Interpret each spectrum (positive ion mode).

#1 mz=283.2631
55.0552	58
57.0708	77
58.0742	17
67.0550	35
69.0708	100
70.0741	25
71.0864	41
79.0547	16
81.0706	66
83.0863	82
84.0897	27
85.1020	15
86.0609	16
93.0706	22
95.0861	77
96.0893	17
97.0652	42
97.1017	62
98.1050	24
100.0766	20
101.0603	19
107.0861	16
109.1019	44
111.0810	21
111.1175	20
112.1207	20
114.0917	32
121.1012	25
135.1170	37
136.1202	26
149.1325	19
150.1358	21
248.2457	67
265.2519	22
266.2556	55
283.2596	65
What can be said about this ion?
Ion formula C18H35O2+; adduct and structure open. Estimated probability 1.00. Observed at 2653 s.
Peaks: 149.1325: C11H17+; 135.1170: C10H15+; 121.1012: C9H13+; 111.1175: C8H15+; 111.0810: C7H11O+; 109.1019: C8H13+; 107.0861: C8H11+; 101.0603: C5H9O2+; 97.1017: C7H13+; 97.0652: C6H9O+; 95.0861: C7H11+; 93.0706: C7H9+; 85.1020: C6H13+; 83.0863: C6H11+; 81.0706: C6H9+; 79.0547: C6H7+; 71.0864: C5H11+; 69.0708: C5H9+; 67.0550: C5H7+; 57.0708: C4H9+; 55.0552: C4H7+

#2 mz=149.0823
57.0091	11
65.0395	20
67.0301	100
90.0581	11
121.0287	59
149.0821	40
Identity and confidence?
Ion C7H9N4+, likely [M+H]+ of C7H8N4; structure open. Estimated probability 0.92. Observed at 2384 s.
Peaks: 149.0821: precursor; 67.0301: C3H3N2+; 65.0395: C5H5+
Chance of each structure for C7H8N4 [M+H]+: 0.10 2-methyl-6H-[1,2,4]triazolo[1,5-a][1,3]diazepine, Cc1nc2n(n1)C=CCC=N2; 0.03 (4,6-Dimethylpyrimidin-2-yl)cyanamide, Cc1cc(C)nc(NC#N)n1; 0.87 other

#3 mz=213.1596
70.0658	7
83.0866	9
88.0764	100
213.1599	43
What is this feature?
Ion C11H21N2O2+, likely [M+H]+ of C11H20N2O2; structure open. Class: Oxazinanes. Estimated probability 0.99. Observed at 698 s.
Peaks: 213.1599: precursor; 88.0764: C4H10NO+; 83.0866: C6H11+; 70.0658: C4H8N+
Chance of each structure for C11H20N2O2 [M+H]+: 0.21 N-cyclohexylmorpholine-4-carboxamide, O=C(NC1CCCCC1)N1CCOCC1; 0.79 other

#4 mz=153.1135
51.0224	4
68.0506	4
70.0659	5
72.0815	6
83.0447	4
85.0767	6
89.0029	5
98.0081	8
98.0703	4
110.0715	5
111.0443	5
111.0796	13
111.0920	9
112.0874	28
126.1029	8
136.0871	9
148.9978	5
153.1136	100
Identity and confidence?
Ion formula C7H13N4+; adduct and structure open. Estimated probability 1.00. Observed at 2443 s.
Peaks: 153.1136: precursor; 136.0871: C7H10N3+; 126.1029: C6H12N3+; 112.0874: C5H10N3+; 111.0920: C6H11N2+; 110.0715: C5H8N3+; 85.0767: C4H9N2+; 72.0815: C4H10N+; 70.0659: C4H8N+; 68.0506: C4H6N+; 51.0224: C4H3+

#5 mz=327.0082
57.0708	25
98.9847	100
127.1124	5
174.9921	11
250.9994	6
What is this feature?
Ion formula C9H19Cl3O4P+; adduct and structure open. Class: Organic phosphoric acids and derivatives. Estimated probability 0.98. Observed at 1575 s.
Peaks: 127.1124: C8H15O+; 57.0708: C4H9+
Chance of each structure for C9H18Cl3O4P [M+H]+: 0.28 Tris(1-chloro-2-propyl)phosphate, CC(CCl)OP(=O)(OC(C)CCl)OC(C)CCl; 0.05 bis(1-chloropropan-2-yl) 2-chloropropyl phosphate, CC(Cl)COP(=O)(OC(C)CCl)OC(C)CCl; 0.04 Tris(2-chloropropyl) phosphate, CC(Cl)COP(=O)(OCC(C)Cl)OCC(C)Cl; 0.63 other

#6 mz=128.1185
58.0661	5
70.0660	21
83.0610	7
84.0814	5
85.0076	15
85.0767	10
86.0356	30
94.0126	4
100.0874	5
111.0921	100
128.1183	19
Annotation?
Ion formula C6H14N3+; adduct and structure open. Estimated probability 0.99. Observed at 2066 s.
Peaks: 128.1183: precursor; 111.0921: C6H11N2+; 100.0874: C4H10N3+; 85.0767: C4H9N2+; 84.0814: C5H10N+; 83.0610: C4H7N2+; 70.0660: C4H8N+; 58.0661: C3H8N+
Chance of each structure for C6H13N3 [M+H]+: 0.12 3-(3-aminopropylamino)propanenitrile, N#CCCNCCCN; 0.04 (2-methyl-1,4,5,6-tetrahydropyrimidin-6-yl)methanamine, CC1=NCCC(CN)N1; 0.84 other

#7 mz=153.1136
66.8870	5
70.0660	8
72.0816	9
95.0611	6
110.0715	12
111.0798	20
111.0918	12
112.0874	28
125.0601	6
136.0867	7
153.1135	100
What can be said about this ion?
Ion formula C7H13N4+; adduct and structure open. Estimated probability 1.00. Observed at 2406 s.
Peaks: 153.1135: precursor; 136.0867: C7H10N3+; 112.0874: C5H10N3+; 111.0918: C6H11N2+; 110.0715: C5H8N3+; 95.0611: C5H7N2+; 72.0816: C4H10N+; 70.0660: C4H8N+

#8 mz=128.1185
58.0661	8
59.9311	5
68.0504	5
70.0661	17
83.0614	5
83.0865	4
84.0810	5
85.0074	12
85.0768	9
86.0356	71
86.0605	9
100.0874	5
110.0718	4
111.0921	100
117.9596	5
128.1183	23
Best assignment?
Ion formula C6H14N3+; adduct and structure open. Estimated probability 0.99. Observed at 1932 s.
Peaks: 128.1183: precursor; 111.0921: C6H11N2+; 100.0874: C4H10N3+; 85.0768: C4H9N2+; 84.0810: C5H10N+; 83.0614: C4H7N2+; 70.0661: C4H8N+; 68.0504: C4H6N+; 58.0661: C3H8N+
Chance of each structure for C6H13N3 [M+H]+: 0.12 3-(3-aminopropylamino)propanenitrile, N#CCCNCCCN; 0.04 (2-methyl-1,4,5,6-tetrahydropyrimidin-6-yl)methanamine, CC1=NCCC(CN)N1; 0.84 other

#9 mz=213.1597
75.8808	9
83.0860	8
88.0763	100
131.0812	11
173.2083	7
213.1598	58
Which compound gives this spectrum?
Ion C11H21N2O2+, likely [M+H]+ of C11H20N2O2; structure open. Estimated probability 0.94. Observed at 765 s.
Peaks: 213.1598: precursor; 131.0812: C5H11N2O2+; 88.0763: C4H10NO+; 83.0860: C6H11+

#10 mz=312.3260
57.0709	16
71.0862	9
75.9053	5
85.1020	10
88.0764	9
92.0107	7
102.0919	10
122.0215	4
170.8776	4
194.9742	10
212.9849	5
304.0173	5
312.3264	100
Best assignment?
Ion C20H42NO+, likely [M+H]+ of C20H41NO; structure open. Estimated probability 0.96. Observed at 2723 s.
Peaks: 312.3264: precursor; 102.0919: C5H12NO+; 88.0764: C4H10NO+; 85.1020: C6H13+; 71.0862: C5H11+; 57.0709: C4H9+
Chance of each structure for C20H41NO [M+H]+: 0.46 4-hexadecylmorpholine, CCCCCCCCCCCCCCCCN1CCOCC1; 0.04 Icosanamide, CCCCCCCCCCCCCCCCCCCC(N)=O; 0.50 other

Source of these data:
Instrument: Q Exactive
Sample metadata: run type: blank; method: iterative inclusion list acquisition
Study: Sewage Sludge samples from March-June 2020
